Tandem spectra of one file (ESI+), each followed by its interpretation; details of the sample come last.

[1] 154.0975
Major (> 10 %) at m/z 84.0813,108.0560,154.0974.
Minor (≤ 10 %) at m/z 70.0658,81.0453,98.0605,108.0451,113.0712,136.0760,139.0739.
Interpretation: Ion formula C7H12N3O+; adduct and structure open. Observed at 3.3 min.
Assigned peaks: 70.0658: C4H8N+ (loss of C3H4N2O); 81.0453: C4H5N2+ (loss of C3H7NO); 84.0813: C5H10N+ (loss of C2H2N2O); 98.0605: C5H8NO+ (loss of C2H4N2); 108.0451: C6H6NO+ (loss of CH6N2); 108.0560: C5H6N3+ (loss of C2H6O); 113.0712: C5H9N2O+ (loss of C2H3N); 139.0739: C6H9N3O+•; 154.0974: C7H12N3O+ precursor

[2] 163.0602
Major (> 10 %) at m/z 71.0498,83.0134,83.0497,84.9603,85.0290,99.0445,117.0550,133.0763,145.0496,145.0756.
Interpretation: Ion formula C6H11O5+; adduct and structure open. Observed at 4.3 min.
Assigned peaks: 71.0498: C4H7O+ (loss of C2H4O4); 83.0134: C4H3O2+ (loss of C2H8O3); 83.0497: C5H7O+ (loss of CH4O4); 85.0290: C4H5O2+ (loss of C2H6O3); 99.0445: C5H7O2+ (loss of CH2O2 + H2O); 117.0550: C5H9O3+ (loss of CH2O2); 145.0496: C6H9O4+ (loss of H2O)

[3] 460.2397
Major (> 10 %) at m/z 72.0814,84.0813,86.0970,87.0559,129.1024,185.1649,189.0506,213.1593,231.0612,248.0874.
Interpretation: C19H34N5O8+; most likely C19H33N5O8 as [M+H]+. No structure assigned. Observed at 4.0 min.
Structure candidates for C19H33N5O8 [M+H]+, most likely first: CCC(C)C(NC(=O)C(N)C(C)C)C(=O)NC(CC(N)=O)C(=O)NC(CC(=O)O)C(=O)O (in silico): 15%; CC(C)CC(NC(=O)C(N)C(C)C)C(=O)NC(CC(N)=O)C(=O)NC(CC(=O)O)C(=O)O (in silico): 3%; other: 82%
Assigned peaks: 72.0814: C4H10N+; 84.0813: C5H10N+; 86.0970: C5H12N+; 87.0559: C3H7N2O+; 129.1024: C6H13N2O+; 185.1649: C10H21N2O+; 189.0506: C6H9N2O5+; 213.1593: C11H21N2O2+; 231.0612: C8H11N2O6+; 248.0874: C8H14N3O6+

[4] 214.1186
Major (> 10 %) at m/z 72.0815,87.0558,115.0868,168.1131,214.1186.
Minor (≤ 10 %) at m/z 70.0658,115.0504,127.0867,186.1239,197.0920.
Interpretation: Ion formula C9H16N3O3+; adduct and structure open. Observed at 3.3 min.
Assigned peaks: 70.0658: C4H8N+ (loss of C5H8N2O3); 72.0815: C4H10N+ (loss of C5H6N2O3); 87.0558: C3H7N2O+ (loss of C6H9NO2); 115.0504: C4H7N2O2+ (loss of C5H9NO); 115.0868: C5H11N2O+ (loss of C4H5NO2); 127.0867: C6H11N2O+ (loss of C3H5NO2); 168.1131: C8H14N3O+ (loss of CH2O2); 186.1239: C8H16N3O2+ (loss of CO); 197.0920: C9H13N2O3+ (loss of NH3); 214.1186: C9H16N3O3+ precursor

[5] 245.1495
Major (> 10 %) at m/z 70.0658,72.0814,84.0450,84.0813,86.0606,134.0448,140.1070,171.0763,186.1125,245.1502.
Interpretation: C11H21N2O4+; most likely C11H20N2O4 as [M+H]+. No structure assigned. Likely class: Carboxylic acids and derivatives. Observed at 3.2 min.
Assigned peaks: 70.0658: C4H8N+ (loss of C7H13NO4); 72.0814: C4H10N+ (loss of C7H11NO4); 84.0450: C4H6NO+ (loss of C7H15NO3); 84.0813: C5H10N+ (loss of C6H11NO4); 86.0606: C4H8NO+ (loss of C7H13NO3); 134.0448: C4H8NO4+ (loss of C7H13N); 140.1070: C8H14NO+ (loss of C3H7NO3); 171.0763: C7H11N2O3+ (loss of C4H10O); 186.1125: C9H16NO3+ (loss of C2H5NO); 245.1502: C11H21N2O4+ precursor

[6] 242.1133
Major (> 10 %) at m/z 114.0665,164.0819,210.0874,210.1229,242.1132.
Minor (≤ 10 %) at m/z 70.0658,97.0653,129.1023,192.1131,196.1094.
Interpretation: C10H16N3O4+; most likely C10H15N3O4 as [M+H]+. No structure assigned. Observed at 3.5 min.
Assigned peaks: 70.0658: C4H8N+ (loss of C6H8N2O4); 97.0653: C6H9O+ (loss of C4H7N3O3); 114.0665: C4H8N3O+ (loss of C6H8O3); 129.1023: C6H13N2O+ (loss of C4H3NO3); 164.0819: C8H10N3O+ (loss of C2H6O3); 210.0874: C9H12N3O3+ (loss of CH4O); 242.1132: C10H16N3O4+ precursor

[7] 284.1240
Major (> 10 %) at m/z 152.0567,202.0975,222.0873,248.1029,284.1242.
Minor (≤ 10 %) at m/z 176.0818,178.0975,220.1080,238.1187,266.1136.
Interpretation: Not annotated. Observed at 3.6 min.

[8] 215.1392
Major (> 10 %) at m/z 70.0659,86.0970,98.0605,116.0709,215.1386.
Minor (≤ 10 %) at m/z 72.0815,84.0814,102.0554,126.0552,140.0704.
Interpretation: Level 3: C10H18N2O3 | [M+H]+ | H-Pro-Val-OH or isomer | CC(C)C(NC(=O)C1CCCN1)C(=O)O. Observed at 4.8 min.
Assigned peaks: 70.0659: C4H8N+ (loss of C6H11NO3); 72.0815: C4H10N+ (loss of C6H9NO3); 84.0814: C5H10N+ (loss of C5H9NO3); 86.0970: C5H12N+ (loss of C5H7NO3); 116.0709: C5H10NO2+ (loss of C5H9NO); 215.1386: C10H19N2O3+ precursor

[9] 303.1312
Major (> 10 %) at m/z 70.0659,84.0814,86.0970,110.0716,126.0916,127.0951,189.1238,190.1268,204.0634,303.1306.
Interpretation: Tyrosyl-Valine, CC(C)C(NC(=O)C(N)Cc1ccc(O)cc1)C(=O)O or a close isomer (C14H20N2O4, [M+Na]+). Another ion of the same compound would help confirm this. Observed at 4.6 min.
Assigned peaks: 70.0659: C4H8N+; 84.0814: C5H10N+; 86.0970: C5H12N+; 126.0916: C7H12NO+ (loss of C7H8NNaO3); 189.1238: C8H17N2O3+ (loss of C6H3NaO); 204.0634: C9H11NNaO3+ (loss of C5H9NO); 303.1306: C14H20N2NaO4+ precursor

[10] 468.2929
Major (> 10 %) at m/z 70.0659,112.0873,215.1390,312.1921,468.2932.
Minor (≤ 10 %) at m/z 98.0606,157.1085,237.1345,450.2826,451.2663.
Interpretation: C21H38N7O5+; most likely C21H37N7O5 as [M+H]+. No structure assigned. Observed at 4.7 min.
Structure candidates for C21H37N7O5 [M+H]+, most likely first: CC(C)C(NC(=O)C1CCCN1C(=O)C1CCCN1C(=O)C(N)CCCNC(=N)N)C(=O)O (in silico): 21%; other: 79%
Assigned peaks: 70.0659: C4H8N+; 98.0606: C5H8NO+; 112.0873: C5H10N3+; 157.1085: C6H13N4O+; 215.1390: C10H19N2O3+; 237.1345: C11H17N4O2+; 312.1921: C15H26N3O4+ (loss of C6H12N4O); 450.2826: C21H36N7O4+ (loss of H2O); 451.2663: C21H35N6O5+ (loss of NH3); 468.2932: C21H38N7O5+ precursor

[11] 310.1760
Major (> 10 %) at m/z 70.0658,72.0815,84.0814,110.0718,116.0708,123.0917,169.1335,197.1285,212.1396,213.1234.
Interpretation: Ion formula C15H24N3O4+; adduct and structure open. Possibly formed in the source. Observed at 3.2 min.
Assigned peaks: 70.0658: C4H8N+; 72.0815: C4H10N+; 84.0814: C5H10N+; 110.0718: C5H8N3+; 116.0708: C5H10NO2+ (loss of C10H14N2O2); 123.0917: C7H11N2+ (loss of C8H13NO4); 169.1335: C9H17N2O+ (loss of C6H7NO3); 197.1285: C10H17N2O2+ (loss of C5H7NO2); 212.1396: C10H18N3O2+ (loss of C5H6O2); 213.1234: C10H17N2O3+ (loss of C5H7NO)

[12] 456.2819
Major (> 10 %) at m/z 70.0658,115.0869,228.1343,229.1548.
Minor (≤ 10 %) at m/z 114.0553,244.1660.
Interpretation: Ion formula C21H38N5O6+; adduct and structure open. Observed at 4.5 min.
Assigned peaks: 70.0658: C4H8N+; 114.0553: C5H8NO2+; 115.0869: C5H11N2O+; 228.1343: C10H18N3O3+; 229.1548: C11H21N2O3+; 244.1660: C11H22N3O3+

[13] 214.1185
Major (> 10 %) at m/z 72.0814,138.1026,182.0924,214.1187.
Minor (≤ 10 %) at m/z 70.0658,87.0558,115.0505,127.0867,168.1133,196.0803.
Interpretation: C9H16N3O3+; most likely C9H15N3O3 as [M+H]+. No structure assigned. Observed at 3.7 min.
Assigned peaks: 70.0658: C4H8N+ (loss of C5H8N2O3); 72.0814: C4H10N+ (loss of C5H6N2O3); 87.0558: C3H7N2O+ (loss of C6H9NO2); 115.0505: C4H7N2O2+ (loss of C5H9NO); 127.0867: C6H11N2O+ (loss of C3H5NO2); 138.1026: C7H12N3+ (loss of C2H4O3); 168.1133: C8H14N3O+ (loss of CH2O2); 182.0924: C8H12N3O2+ (loss of CH4O); 214.1187: C9H16N3O3+ precursor

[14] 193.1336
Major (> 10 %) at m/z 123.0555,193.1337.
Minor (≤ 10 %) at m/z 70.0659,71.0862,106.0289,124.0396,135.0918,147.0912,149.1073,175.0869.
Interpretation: Ion formula C11H17N2O+; adduct and structure open. Observed at 4.3 min.
Assigned peaks: 70.0659: C4H8N+ (loss of C7H9NO); 71.0862: C5H11+ (loss of C6H6N2O); 106.0289: C6H4NO+ (loss of C5H13N); 123.0555: C6H7N2O+ (loss of C5H10); 135.0918: C8H11N2+ (loss of C3H6O); 147.0912: C9H11N2+ (loss of C2H6O); 149.1073: C9H13N2+ (loss of C2H4O); 193.1337: C11H17N2O+ precursor

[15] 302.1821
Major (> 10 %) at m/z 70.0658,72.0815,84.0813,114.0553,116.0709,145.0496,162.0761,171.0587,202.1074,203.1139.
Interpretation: C12H24N5O4+; most likely C12H23N5O4 as [M+H]+. No structure assigned. Observed at 3.9 min.
Assigned peaks: 70.0658: C4H8N+; 72.0815: C4H10N+; 84.0813: C5H10N+; 114.0553: C5H8NO2+ (loss of C7H16N4O2); 116.0709: C5H10NO2+ (loss of C7H14N4O2); 145.0496: C6H9O4+ (loss of C6H15N5); 162.0761: C6H12NO4+ (loss of C6H12N4); 202.1074: C9H16NO4+ (loss of C3H8N4); 203.1139: C7H15N4O3+ (loss of C5H9NO)

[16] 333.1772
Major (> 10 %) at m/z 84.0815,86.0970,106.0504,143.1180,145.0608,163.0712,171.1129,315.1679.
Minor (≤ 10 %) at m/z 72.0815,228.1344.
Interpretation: C13H25N4O6+; most likely C13H24N4O6 as [M+H]+. No structure assigned. Observed at 3.1 min.
Assigned peaks: 72.0815: C4H10N+; 84.0815: C5H10N+; 86.0970: C5H12N+; 106.0504: C3H8NO3+; 143.1180: C7H15N2O+ (loss of C6H10N2O5); 145.0608: C5H9N2O3+ (loss of C8H16N2O3); 163.0712: C5H11N2O4+ (loss of C8H14N2O2); 171.1129: C8H15N2O2+ (loss of C5H10N2O4); 228.1344: C10H18N3O3+ (loss of C3H7NO3); 315.1679: C13H23N4O5+ (loss of H2O)

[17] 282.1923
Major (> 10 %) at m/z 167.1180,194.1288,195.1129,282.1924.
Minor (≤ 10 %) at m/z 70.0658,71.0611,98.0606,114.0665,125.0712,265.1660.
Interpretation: C13H24N5O2+; most likely C13H23N5O2 as [M+H]+. No structure assigned. Likely class: Carboxylic acids and derivatives. Observed at 3.7 min.
Assigned peaks: 70.0658: C4H8N+; 71.0611: C3H7N2+; 98.0606: C5H8NO+ (loss of C8H16N4O); 114.0665: C4H8N3O+ (loss of C9H16N2O); 125.0712: C6H9N2O+ (loss of C7H15N3O); 167.1180: C9H15N2O+ (loss of C4H9N3O); 194.1288: C10H16N3O+ (loss of C3H8N2O); 195.1129: C10H15N2O2+ (loss of C3H9N3); 265.1660: C13H21N4O2+ (loss of NH3); 282.1924: C13H24N5O2+ precursor

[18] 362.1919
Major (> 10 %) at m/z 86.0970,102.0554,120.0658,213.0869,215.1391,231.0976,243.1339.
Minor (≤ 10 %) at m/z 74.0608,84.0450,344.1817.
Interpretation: C15H28N3O7+; most likely C15H27N3O7 as [M+H]+. No structure assigned. Likely class: Polypeptides. Observed at 4.5 min.
Structure candidates for C15H27N3O7 [M+H]+, most likely first: Ile-Glu-Thr, CCC(C)C(N)C(=O)NC(CCC(=O)O)C(=O)NC(C(=O)O)C(C)O: 25%; Leu-Glu-Thr, CC(C)CC(N)C(=O)NC(CCC(=O)O)C(=O)NC(C(=O)O)C(C)O: 5%; other: 70%
Assigned peaks: 84.0450: C4H6NO+; 86.0970: C5H12N+; 102.0554: C4H8NO2+; 120.0658: C4H10NO3+; 213.0869: C9H13N2O4+ (loss of C6H15NO3); 215.1391: C10H19N2O3+ (loss of C5H9NO4); 231.0976: C9H15N2O5+ (loss of C6H13NO2); 243.1339: C11H19N2O4+ (loss of C4H9NO3); 344.1817: C15H26N3O6+ (loss of H2O)

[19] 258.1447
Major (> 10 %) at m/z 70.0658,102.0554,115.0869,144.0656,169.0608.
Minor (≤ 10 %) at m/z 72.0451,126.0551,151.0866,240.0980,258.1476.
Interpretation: Ion formula C11H20N3O4+; adduct and structure open. Likely class: Carboxylic acids and derivatives. Observed at 4.5 min.
Assigned peaks: 70.0658: C4H8N+ (loss of C7H12N2O4); 72.0451: C3H6NO+ (loss of C8H14N2O3); 102.0554: C4H8NO2+ (loss of C7H12N2O2); 115.0869: C5H11N2O+ (loss of C6H9NO3); 126.0551: C6H8NO2+ (loss of C5H12N2O2); 144.0656: C6H10NO3+ (loss of C5H10N2O); 169.0608: C7H9N2O3+ (loss of C4H11NO); 258.1476: C11H20N3O4+ precursor

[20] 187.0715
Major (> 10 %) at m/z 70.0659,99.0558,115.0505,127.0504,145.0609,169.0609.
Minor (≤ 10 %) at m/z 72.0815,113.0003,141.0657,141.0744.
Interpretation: C7H11N2O4+; most likely C7H10N2O4 as [M+H]+. No structure assigned. Observed at 4.5 min.
Assigned peaks: 70.0659: C4H8N+ (loss of C3H3NO4); 72.0815: C4H10N+ (loss of C3HNO4); 99.0558: C4H7N2O+ (loss of C3H4O3); 115.0505: C4H7N2O2+ (loss of C3H4O2); 127.0504: C5H7N2O2+ (loss of C2H4O2); 141.0657: C6H9N2O2+ (loss of CH2O2); 145.0609: C5H9N2O3+ (loss of C2H2O); 169.0609: C7H9N2O3+ (loss of H2O)

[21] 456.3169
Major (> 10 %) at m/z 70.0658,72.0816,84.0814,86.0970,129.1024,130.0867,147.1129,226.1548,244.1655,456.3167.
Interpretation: C22H42N5O5+; most likely C22H41N5O5 as [M+H]+. No structure assigned. Likely class: Polypeptides. Observed at 4.1 min.
Structure candidates for C22H41N5O5 [M+H]+, most likely first: CC(C)CC(N)C(=O)NC(C(=O)N1CCCC1C(=O)NC(CCCCN)C(=O)O)C(C)C (in silico): 4%; CCC(C)C(NC(=O)C(N)C(C)C)C(=O)N1CCCC1C(=O)NC(CCCCN)C(=O)O (in silico): 3%; CC(C)CC(NC(=O)C(N)C(C)C)C(=O)N1CCCC1C(=O)NC(CCCCN)C(=O)O (in silico): 3%; other: 90%
Assigned peaks: 70.0658: C4H8N+; 72.0816: C4H10N+; 84.0814: C5H10N+; 86.0970: C5H12N+; 129.1024: C6H13N2O+; 130.0867: C6H12NO2+; 147.1129: C6H15N2O2+; 226.1548: C11H20N3O2+; 244.1655: C11H22N3O3+; 456.3167: C22H42N5O5+ precursor

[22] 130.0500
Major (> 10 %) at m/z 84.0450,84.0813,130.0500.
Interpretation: C5H8NO3+; most likely C5H7NO3 as [M+H]+. No structure assigned. Observed at 4.7 min.
Structure candidates for C5H7NO3 [M+H]+, most likely first: Pyroglutamic acid, O=C1CCC(C(=O)O)N1: 30%; other: 70%
Assigned peaks: 84.0450: C4H6NO+ (loss of CH2O2); 130.0500: C5H8NO3+ precursor

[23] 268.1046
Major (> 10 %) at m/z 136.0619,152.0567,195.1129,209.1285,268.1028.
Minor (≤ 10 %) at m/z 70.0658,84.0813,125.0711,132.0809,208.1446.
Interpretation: C10H14N5O4+; most likely C10H13N5O4 as [M+H]+. No structure assigned. Observed at 4.2 min.
Assigned peaks: 70.0658: C4H8N+ (loss of C6H6N4O4); 84.0813: C5H10N+ (loss of C5H4N4O4); 125.0711: C6H9N2O+ (loss of C4H5N3O3); 136.0619: C5H6N5+ (loss of C5H8O4); 152.0567: C5H6N5O+ (loss of C5H8O3); 268.1028: C10H14N5O4+ precursor

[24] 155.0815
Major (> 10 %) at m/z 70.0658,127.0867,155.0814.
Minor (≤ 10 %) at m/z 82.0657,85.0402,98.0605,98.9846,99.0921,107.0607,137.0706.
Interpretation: Cyclo-prolylglycine, O=C1NCC(=O)N2CCCC12 or a close isomer (C7H10N2O2, [M+H]+). Observed at 3.5 min.
Structure candidates for C7H10N2O2 [M+H]+, most likely first: Cyclo-prolylglycine, O=C1NCC(=O)N2CCCC12: 90%; other: 10%
Assigned peaks: 70.0658: C4H8N+ (loss of C3H3NO2); 82.0657: C5H8N+ (loss of C2H3NO2); 85.0402: C3H5N2O+ (loss of C4H6O); 98.0605: C5H8NO+ (loss of C2H3NO); 99.0921: C5H11N2+ (loss of C2O2); 107.0607: C6H7N2+ (loss of CH4O2); 127.0867: C6H11N2O+ (loss of CO); 137.0706: C7H9N2O+ (loss of H2O); 155.0814: C7H11N2O2+ precursor

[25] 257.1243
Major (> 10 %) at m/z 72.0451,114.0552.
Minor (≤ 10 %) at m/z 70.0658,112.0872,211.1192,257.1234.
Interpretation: Tentative composition C10H17N4O4+. Observed at 3.9 min.
Assigned peaks: 70.0658: C4H8N+ (loss of C6H9N3O4); 72.0451: C3H6NO+ (loss of C7H11N3O3); 114.0552: C5H8NO2+ (loss of C5H9N3O2); 257.1234: C10H17N4O4+ precursor

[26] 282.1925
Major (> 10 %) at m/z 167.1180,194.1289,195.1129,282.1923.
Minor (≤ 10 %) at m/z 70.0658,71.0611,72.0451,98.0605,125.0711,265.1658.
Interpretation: C13H24N5O2+; most likely C13H23N5O2 as [M+H]+. No structure assigned. Observed at 4.1 min.
Assigned peaks: 70.0658: C4H8N+; 71.0611: C3H7N2+; 72.0451: C3H6NO+; 98.0605: C5H8NO+ (loss of C8H16N4O); 125.0711: C6H9N2O+ (loss of C7H15N3O); 167.1180: C9H15N2O+ (loss of C4H9N3O); 194.1289: C10H16N3O+ (loss of C3H8N2O); 195.1129: C10H15N2O2+ (loss of C3H9N3); 265.1658: C13H21N4O2+ (loss of NH3); 282.1923: C13H24N5O2+ precursor

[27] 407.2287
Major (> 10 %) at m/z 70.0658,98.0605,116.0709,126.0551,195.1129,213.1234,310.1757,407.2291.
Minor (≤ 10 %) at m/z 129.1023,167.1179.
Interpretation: C20H31N4O5+; most likely C20H30N4O5 as [M+H]+. No structure assigned. Observed at 4.6 min.
Structure candidates for C20H30N4O5 [M+H]+, most likely first: O=C(O)C1CCCN1C(=O)C1CCCN1C(=O)C1CCCN1C(=O)C1CCCN1 (in silico): 22%; O=C(OC(=O)C1CCCN1C(=O)C1CCCN1)C1CCCN1C(=O)C1CCCN1: 4%; other: 74%
Assigned peaks: 70.0658: C4H8N+; 98.0605: C5H8NO+; 116.0709: C5H10NO2+; 126.0551: C6H8NO2+; 129.1023: C6H13N2O+; 167.1179: C9H15N2O+; 195.1129: C10H15N2O2+; 213.1234: C10H17N2O3+ (loss of C10H14N2O2); 310.1757: C15H24N3O4+ (loss of C5H7NO); 407.2291: C20H31N4O5+ precursor

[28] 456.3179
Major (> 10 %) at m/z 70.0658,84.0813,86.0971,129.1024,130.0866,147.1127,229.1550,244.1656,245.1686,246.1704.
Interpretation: Ion formula C22H42N5O5+; adduct and structure open. Observed at 3.4 min.
Assigned peaks: 70.0658: C4H8N+; 84.0813: C5H10N+; 86.0971: C5H12N+; 129.1024: C6H13N2O+; 130.0866: C6H12NO2+; 147.1127: C6H15N2O2+; 229.1550: C11H21N2O3+; 244.1656: C11H22N3O3+; 246.1704: C12H24NO4+

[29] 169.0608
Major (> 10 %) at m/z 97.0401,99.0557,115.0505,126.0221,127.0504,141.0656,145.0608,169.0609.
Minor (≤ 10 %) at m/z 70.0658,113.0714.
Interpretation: Ion formula C7H9N2O3+; adduct and structure open. Observed at 4.1 min.
Assigned peaks: 70.0658: C4H8N+ (loss of C3HNO3); 97.0401: C4H5N2O+ (loss of C3H4O2); 99.0557: C4H7N2O+ (loss of C3H2O2); 113.0714: C5H9N2O+ (loss of C2O2); 115.0505: C4H7N2O2+ (loss of C3H2O); 127.0504: C5H7N2O2+ (loss of C2H2O); 141.0656: C6H9N2O2+ (loss of CO); 169.0609: C7H9N2O3+ precursor

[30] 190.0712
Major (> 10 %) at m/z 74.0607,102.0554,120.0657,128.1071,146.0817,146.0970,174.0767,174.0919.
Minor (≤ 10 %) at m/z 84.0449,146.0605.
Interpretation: Ion formula C7H12NO5+; adduct and structure open. Likely class: Carboxylic acids and derivatives. Observed at 3.3 min.
Assigned peaks: 74.0607: C3H8NO+ (loss of C4H4O4); 84.0449: C4H6NO+ (loss of C3H6O4); 102.0554: C4H8NO2+ (loss of C3H4O3); 120.0657: C4H10NO3+ (loss of C3H2O2); 146.0817: C6H12NO3+ (loss of CO2)

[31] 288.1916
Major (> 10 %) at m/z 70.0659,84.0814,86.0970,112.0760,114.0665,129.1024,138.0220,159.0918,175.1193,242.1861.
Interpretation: C13H26N3O4+; most likely C13H25N3O4 as [M+H]+. No structure assigned. Observed at 4.7 min.
Assigned peaks: 70.0659: C4H8N+; 84.0814: C5H10N+; 86.0970: C5H12N+; 112.0760: C6H10NO+ (loss of C7H16N2O3); 114.0665: C4H8N3O+ (loss of C9H18O3); 129.1024: C6H13N2O+ (loss of C7H13NO3); 159.0918: C10H11N2+ (loss of C3H15NO4); 242.1861: C12H24N3O2+ (loss of CH2O2)

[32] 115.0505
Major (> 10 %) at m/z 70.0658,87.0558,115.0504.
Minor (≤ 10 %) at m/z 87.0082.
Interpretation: C4H7N2O2+; most likely C4H6N2O2 as [M+H]+. No structure assigned. Observed at 4.2 min.
Structure candidates for C4H6N2O2 [M+H]+, most likely first: Dioxy-creatinine, CN1CC(O)=NC1=O: 19%; 3-amino-1H-pyrrole-2,5-diol, Nc1cc(O)[nH]c1O: 8%; 4-methyl-4H-imidazole-2,5-diol, CC1NC(=O)NC1=O: 4%; 2,5-Diketopiperazine, OC1=NCC(O)=NC1: 3%; 2-amino-5-methyl-1,3-oxazol-4-ol, Cc1oc(N)nc1O: 3%; other: 63%
Assigned peaks: 87.0558: C3H7N2O+ (loss of CO); 115.0504: C4H7N2O2+ precursor

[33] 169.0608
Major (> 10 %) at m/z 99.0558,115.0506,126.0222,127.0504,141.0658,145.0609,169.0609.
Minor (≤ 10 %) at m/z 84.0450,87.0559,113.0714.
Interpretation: Ion formula C7H9N2O3+; adduct and structure open. Observed at 4.5 min.
Assigned peaks: 84.0450: C4H6NO+ (loss of C3H3NO2); 87.0559: C3H7N2O+ (loss of C4H2O2); 99.0558: C4H7N2O+ (loss of C3H2O2); 113.0714: C5H9N2O+ (loss of C2O2); 115.0506: C4H7N2O2+ (loss of C3H2O); 127.0504: C5H7N2O2+ (loss of C2H2O); 141.0658: C6H9N2O2+ (loss of CO); 169.0609: C7H9N2O3+ precursor

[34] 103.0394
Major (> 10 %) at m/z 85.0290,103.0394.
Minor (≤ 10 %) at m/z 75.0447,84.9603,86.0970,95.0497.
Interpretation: C4H7O3+; most likely C4H6O3 as [M+H]+. No structure assigned. Observed at 4.3 min.
Structure candidates for C4H6O3 [M+H]+, most likely first: Acetoacetic acid, CC(=O)CC(=O)O: 10%; 3-hydroxyoxolan-2-one, O=C1OCCC1O: 7%; O=C1CC(O)CO1: 5%; 2-Oxobutyric acid, CCC(=O)C(=O)O: 4%; other: 74%
Assigned peaks: 75.0447: C3H7O2+ (loss of CO); 85.0290: C4H5O2+ (loss of H2O); 103.0394: C4H7O3+ precursor

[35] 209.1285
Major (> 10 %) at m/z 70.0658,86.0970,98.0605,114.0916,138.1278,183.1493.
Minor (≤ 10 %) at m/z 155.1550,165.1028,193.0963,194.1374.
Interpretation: Ion formula C11H17N2O2+; adduct and structure open. Likely class: Carboxylic acids and derivatives. Observed at 4.4 min.
Assigned peaks: 70.0658: C4H8N+ (loss of C7H9NO2); 86.0970: C5H12N+ (loss of C6H5NO2); 98.0605: C5H8NO+ (loss of C6H9NO); 114.0916: C6H12NO+ (loss of C5H5NO); 138.1278: C9H16N+ (loss of C2HNO2); 165.1028: C9H13N2O+ (loss of C2H4O)

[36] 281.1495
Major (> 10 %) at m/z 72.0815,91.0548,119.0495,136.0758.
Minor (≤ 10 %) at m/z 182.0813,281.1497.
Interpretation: Level 2: Tyrosyl-Valine | C14H20N2O4 | [M+H]+ | CC(C)C(NC(=O)C(N)Cc1ccc(O)cc1)C(=O)O. Observed at 4.4 min.
Assigned peaks: 72.0815: C4H10N+ valine immonium; 91.0548: C7H7+ benzyl/tropylium; 119.0495: C8H7O+ (loss of C6H14N2O3); 136.0758: C8H10NO+ tyrosine immonium; 182.0813: C9H12NO3+ (loss of C5H9NO); 281.1497: C14H21N2O4+ precursor

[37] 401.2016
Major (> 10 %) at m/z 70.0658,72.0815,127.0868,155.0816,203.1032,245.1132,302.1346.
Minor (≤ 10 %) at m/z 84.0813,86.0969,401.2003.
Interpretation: C17H29N4O7+; most likely C17H28N4O7 as [M+H]+. No structure assigned. Observed at 4.6 min.
Structure candidates for C17H28N4O7 [M+H]+, most likely first: CC(C)C(N)C(=O)NCC(=O)N1CCCC1C(=O)NC(CCC(=O)O)C(=O)O (in silico): 17%; other: 83%
Assigned peaks: 70.0658: C4H8N+; 72.0815: C4H10N+; 84.0813: C5H10N+; 86.0969: C5H12N+; 127.0868: C6H11N2O+; 155.0816: C7H11N2O2+; 203.1032: C8H15N2O4+ (loss of C9H14N2O3); 245.1132: C10H17N2O5+ (loss of C7H12N2O2); 302.1346: C12H20N3O6+ (loss of C5H9NO); 401.2003: C17H29N4O7+ precursor

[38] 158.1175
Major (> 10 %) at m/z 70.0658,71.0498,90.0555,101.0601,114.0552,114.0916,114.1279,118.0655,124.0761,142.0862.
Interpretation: Ion formula C8H16NO2+; adduct and structure open. Observed at 3.8 min.
Assigned peaks: 70.0658: C4H8N+ (loss of C4H8O2); 71.0498: C4H7O+ (loss of C4H9NO); 90.0555: C3H8NO2+ (loss of C5H8); 101.0601: C5H9O2+ (loss of C3H7N); 114.0552: C5H8NO2+ (loss of C3H8); 114.0916: C6H12NO+ (loss of C2H4O); 114.1279: C7H16N+ (loss of CO2); 124.0761: C7H10NO+ (loss of CH6O); 142.0862: C7H12NO2+ (loss of CH4)

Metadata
Instrument: Q Exactive
Sample: extract: methanol; medium: SY; run type: medium control
Study: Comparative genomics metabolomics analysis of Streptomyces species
